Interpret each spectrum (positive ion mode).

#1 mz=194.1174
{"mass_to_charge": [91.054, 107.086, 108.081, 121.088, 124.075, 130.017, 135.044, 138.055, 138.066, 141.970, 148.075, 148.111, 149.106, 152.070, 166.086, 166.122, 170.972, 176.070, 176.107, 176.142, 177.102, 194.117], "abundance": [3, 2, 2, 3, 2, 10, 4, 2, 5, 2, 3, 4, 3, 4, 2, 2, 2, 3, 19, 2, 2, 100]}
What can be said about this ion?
Assigned ions: 176.107 C11H14NO+, 152.070 C8H10NO2+, 135.044 C8H7O2+, 91.054 C7H7+. Ion formula C11H16NO2+; adduct and structure open. Retention 1.6 min.

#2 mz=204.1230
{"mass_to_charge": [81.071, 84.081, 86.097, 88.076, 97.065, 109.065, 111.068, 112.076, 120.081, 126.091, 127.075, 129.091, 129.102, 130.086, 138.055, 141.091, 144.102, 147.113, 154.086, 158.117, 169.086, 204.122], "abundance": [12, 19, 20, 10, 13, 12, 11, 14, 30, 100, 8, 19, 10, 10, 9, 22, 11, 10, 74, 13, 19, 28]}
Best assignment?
Main product ions: 169.086 C9H13O3+, 158.117 C8H16NO2+, 154.086 C8H12NO2+, 141.091 C8H13O2+, 129.091 C7H13O2+, 97.065 C6H9O+. Ion formula C9H18NO4+; adduct and structure open. Retention 2.2 min.

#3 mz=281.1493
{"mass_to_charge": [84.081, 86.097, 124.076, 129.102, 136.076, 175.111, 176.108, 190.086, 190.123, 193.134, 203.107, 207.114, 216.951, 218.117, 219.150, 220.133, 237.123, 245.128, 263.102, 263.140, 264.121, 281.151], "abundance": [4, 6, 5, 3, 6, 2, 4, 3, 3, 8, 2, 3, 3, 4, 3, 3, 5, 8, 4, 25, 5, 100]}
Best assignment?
Ion formula C14H21N2O4+; adduct and structure open. Retention 2.3 min.

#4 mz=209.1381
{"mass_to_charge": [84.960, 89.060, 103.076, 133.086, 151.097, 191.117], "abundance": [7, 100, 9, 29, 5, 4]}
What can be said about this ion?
Main product ions: 151.097 C6H15O4+, 133.086 C6H13O3+, 103.076 C5H11O2+, 89.060 C4H9O2+. C9H21O5+; most likely C9H20O5 as [M+H]+. No structure assigned. Class: Organooxygen compounds. Retention 2.5 min.

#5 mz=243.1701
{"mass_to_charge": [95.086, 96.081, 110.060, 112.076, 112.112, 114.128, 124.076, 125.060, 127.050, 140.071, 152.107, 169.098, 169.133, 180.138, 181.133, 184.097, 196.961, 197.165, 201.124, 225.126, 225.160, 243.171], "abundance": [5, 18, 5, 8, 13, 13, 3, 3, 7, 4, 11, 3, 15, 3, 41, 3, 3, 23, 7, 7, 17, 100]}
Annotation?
Peaks explained: 197.165 C11H21N2O+, 181.133 C10H17N2O+. Ion formula C12H23N2O3+; adduct and structure open. Retention 1.3 min.

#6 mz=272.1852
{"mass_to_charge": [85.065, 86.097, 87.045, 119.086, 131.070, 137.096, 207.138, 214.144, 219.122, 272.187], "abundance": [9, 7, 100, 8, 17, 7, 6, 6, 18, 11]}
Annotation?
Tentative composition C14H26NO4+. Retention 2.3 min.

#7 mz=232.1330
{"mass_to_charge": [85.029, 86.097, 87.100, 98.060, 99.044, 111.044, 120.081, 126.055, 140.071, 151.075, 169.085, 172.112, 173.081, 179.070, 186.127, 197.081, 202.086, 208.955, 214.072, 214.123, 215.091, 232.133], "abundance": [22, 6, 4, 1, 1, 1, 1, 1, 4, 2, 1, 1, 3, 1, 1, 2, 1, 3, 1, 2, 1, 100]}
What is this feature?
Peaks explained: 151.075 C9H11O2+, 140.071 C7H10NO2+, 86.097 C5H12N+, 85.029 C4H5O2+. Ion formula C14H18NO2+; adduct and structure open. Retention 2.2 min.

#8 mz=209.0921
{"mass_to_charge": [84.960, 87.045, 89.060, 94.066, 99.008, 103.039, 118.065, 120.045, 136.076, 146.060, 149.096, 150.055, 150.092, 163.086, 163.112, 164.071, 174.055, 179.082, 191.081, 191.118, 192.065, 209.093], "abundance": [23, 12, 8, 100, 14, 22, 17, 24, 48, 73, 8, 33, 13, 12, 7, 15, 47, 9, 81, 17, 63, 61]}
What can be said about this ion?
Fragments: 192.065 C10H10NO3+, 146.060 C9H8NO+, 136.076 C8H10NO+, 94.066 C6H8N+. Level 3: C10H12N2O3 | [M+H]+ | Kynurenine or isomer | Nc1ccccc1C(=O)CC(N)C(=O)O. Compound class: Organic oxygen compounds > Organooxygen compounds. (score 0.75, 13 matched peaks). Retention 1.4 min.

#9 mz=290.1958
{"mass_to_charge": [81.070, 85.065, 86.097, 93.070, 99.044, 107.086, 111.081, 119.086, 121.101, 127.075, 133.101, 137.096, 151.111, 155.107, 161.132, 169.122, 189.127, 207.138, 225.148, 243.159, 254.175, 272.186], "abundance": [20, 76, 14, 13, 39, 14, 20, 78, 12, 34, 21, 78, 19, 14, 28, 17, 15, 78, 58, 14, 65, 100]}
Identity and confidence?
Main product ions: 272.186 C14H26NO4+, 119.086 C9H11+. Ion formula C14H28NO5+; adduct and structure open. Retention 2.4 min.

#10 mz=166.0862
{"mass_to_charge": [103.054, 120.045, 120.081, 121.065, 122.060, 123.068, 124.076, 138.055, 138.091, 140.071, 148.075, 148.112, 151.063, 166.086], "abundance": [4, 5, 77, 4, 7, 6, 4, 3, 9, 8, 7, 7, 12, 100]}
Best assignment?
Main product ions: 148.075 C9H10NO+, 140.071 C7H10NO2+, 138.091 C8H12NO+, 120.081 C8H10N+. Ion formula C9H12NO2+; adduct and structure open. Retention 2.0 min.

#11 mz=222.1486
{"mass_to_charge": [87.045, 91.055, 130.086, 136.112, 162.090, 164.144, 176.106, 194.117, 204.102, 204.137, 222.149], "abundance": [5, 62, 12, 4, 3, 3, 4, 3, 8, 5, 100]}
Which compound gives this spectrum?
Assigned ions: 136.112 C9H14N+, 130.086 C6H12NO2+, 91.055 C7H7+, 87.045 C4H7O2+. Ion formula C13H20NO2+; adduct and structure open. Retention 2.3 min.

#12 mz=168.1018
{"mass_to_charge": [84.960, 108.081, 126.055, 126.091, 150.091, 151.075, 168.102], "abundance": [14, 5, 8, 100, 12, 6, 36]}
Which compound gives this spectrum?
C9H14NO2+; most likely C9H13NO2 as [M+H]+. No structure assigned. Retention 1.3 min.

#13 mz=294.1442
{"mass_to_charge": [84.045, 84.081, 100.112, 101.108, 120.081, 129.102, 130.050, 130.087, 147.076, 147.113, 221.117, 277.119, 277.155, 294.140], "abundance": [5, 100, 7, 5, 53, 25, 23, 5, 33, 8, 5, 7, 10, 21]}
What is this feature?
Peaks explained: 147.076 C5H11N2O3+, 129.102 C6H13N2O+, 120.081 C8H10N+, 84.081 C5H10N+. Tentative: Phe-Gln (C14H19N3O4, [M+H]+), NC(=O)CCC(NC(=O)C(N)Cc1ccccc1)C(=O)O, or a close isomer. (Carboxylic acids and derivatives). Retention 1.2 min.

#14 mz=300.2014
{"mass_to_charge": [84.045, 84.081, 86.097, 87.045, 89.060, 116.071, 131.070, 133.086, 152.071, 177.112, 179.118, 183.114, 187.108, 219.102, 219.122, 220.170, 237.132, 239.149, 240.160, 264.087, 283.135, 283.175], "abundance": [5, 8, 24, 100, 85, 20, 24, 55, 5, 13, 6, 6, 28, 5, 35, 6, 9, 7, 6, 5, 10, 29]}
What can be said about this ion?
Fragment formulas: 219.122 C10H19O5+, 133.086 C6H13O3+, 89.060 C4H9O2+, 87.045 C4H7O2+. Ion formula C12H30NO7+; adduct and structure open. Class: Organooxygen compounds. Retention 2.3 min.

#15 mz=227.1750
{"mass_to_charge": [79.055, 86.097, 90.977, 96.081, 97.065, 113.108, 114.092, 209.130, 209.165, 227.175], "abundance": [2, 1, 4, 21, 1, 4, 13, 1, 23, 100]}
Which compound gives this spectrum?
Fragment formulas: 209.165 C12H21N2O+, 114.092 C6H12NO+, 96.081 C6H10N+. Ion formula C12H23N2O2+; adduct and structure open. Retention 2.4 min.

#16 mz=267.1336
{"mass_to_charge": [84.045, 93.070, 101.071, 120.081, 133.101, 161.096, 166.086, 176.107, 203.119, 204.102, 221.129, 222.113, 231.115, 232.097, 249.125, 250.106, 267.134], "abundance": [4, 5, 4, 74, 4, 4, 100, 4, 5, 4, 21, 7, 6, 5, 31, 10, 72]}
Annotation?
Fragment formulas: 166.086 C9H12NO2+, 120.081 C8H10N+. C13H19N2O4+; most likely C13H18N2O4 as [M+H]+. No structure assigned. Class: Carboxylic acids and derivatives. Retention 2.5 min.

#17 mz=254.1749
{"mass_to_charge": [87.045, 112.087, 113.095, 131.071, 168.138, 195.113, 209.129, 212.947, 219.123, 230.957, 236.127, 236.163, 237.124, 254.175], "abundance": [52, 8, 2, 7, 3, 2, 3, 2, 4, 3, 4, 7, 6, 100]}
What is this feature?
Assigned ions: 168.138 C10H18NO+, 131.071 C6H11O3+, 87.045 C4H7O2+. Ion formula C14H24NO3+; adduct and structure open. Retention 2.2 min.

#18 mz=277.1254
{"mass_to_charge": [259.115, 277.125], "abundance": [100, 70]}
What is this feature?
Level 4: C16H20O2S | [M+H]+. Retention 2.0 min.

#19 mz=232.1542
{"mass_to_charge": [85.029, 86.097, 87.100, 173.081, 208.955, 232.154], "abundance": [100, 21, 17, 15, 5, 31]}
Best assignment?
Main product ions: 173.081 C8H13O4+, 86.097 C5H12N+, 85.029 C4H5O2+. Lipid: CAR 4:0 (C11H21NO4, [M+H]+). Retention 2.1 min.

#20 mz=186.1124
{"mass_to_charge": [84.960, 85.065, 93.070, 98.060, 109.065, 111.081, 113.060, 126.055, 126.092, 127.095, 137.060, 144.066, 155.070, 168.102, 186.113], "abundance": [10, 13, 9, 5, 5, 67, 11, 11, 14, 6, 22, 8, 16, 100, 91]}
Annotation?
Main product ions: 168.102 C9H14NO2+, 155.070 C8H11O3+, 137.060 C8H9O2+, 111.081 C7H11O+. Ion formula C9H16NO3+; adduct and structure open. Retention 2.3 min.

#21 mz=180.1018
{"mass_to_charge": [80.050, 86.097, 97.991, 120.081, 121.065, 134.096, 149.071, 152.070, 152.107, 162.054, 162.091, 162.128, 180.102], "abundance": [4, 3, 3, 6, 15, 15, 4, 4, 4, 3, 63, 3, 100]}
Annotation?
Peaks explained: 162.091 C10H12NO+, 134.096 C9H12N+, 121.065 C8H9O+, 120.081 C8H10N+. C10H14NO2+; most likely C10H13NO2 as [M+H]+. No structure assigned. Retention 1.4 min.

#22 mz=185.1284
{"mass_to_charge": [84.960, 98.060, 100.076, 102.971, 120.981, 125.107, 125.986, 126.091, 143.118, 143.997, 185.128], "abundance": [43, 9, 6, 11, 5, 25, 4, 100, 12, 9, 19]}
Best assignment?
Peaks explained: 143.118 C7H15N2O+, 126.091 C7H12NO+, 125.107 C7H13N2+. C9H17N2O2+; most likely C9H16N2O2 as [M+H]+. No structure assigned. Retention 2.1 min.
Candidates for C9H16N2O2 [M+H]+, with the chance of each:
  N-[3-(2-oxopyrrolidin-1-yl)propyl]acetamide, CC(=O)NCCCN1CCCC1=O 0.49
  something else 0.51

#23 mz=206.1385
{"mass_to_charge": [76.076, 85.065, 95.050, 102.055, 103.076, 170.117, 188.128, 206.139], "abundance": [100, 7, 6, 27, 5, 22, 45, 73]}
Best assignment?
The precursor loses H2O (water) to 188.128. [M+H]+, C9H19NO4, CC(C)(CO)C(O)C(=O)NCCCO, Dexpanthenol [level 2]. (Fatty Acyls). Retention 1.7 min.

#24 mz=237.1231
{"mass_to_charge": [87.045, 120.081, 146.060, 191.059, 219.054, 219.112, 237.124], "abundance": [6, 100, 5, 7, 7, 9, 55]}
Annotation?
Fragment formulas: 146.060 C9H8NO+, 120.081 C8H10N+, 87.045 C4H7O2+. C12H17N2O3+; most likely C12H16N2O3 as [M+H]+. No structure assigned. Class: Carboxylic acids and derivatives. Retention 1.9 min.

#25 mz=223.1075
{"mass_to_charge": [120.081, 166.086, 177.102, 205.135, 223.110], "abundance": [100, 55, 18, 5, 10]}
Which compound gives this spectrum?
Putatively Glycyl-L-phenylalanine (C11H14N2O3, [M+H]+): NCC(=O)NC(Cc1ccccc1)C(=O)O. Belongs to Organic acids and derivatives / Carboxylic acids and derivatives. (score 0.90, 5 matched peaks). Retention 2.4 min.

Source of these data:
Source given for the study: environmental samples
Mass spectrometer: Q Exactive
Preparation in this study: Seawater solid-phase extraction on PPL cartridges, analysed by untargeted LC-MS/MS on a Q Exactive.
Extract: PPL solid-phase extraction
Material: coastal sea water DOM
Dataset: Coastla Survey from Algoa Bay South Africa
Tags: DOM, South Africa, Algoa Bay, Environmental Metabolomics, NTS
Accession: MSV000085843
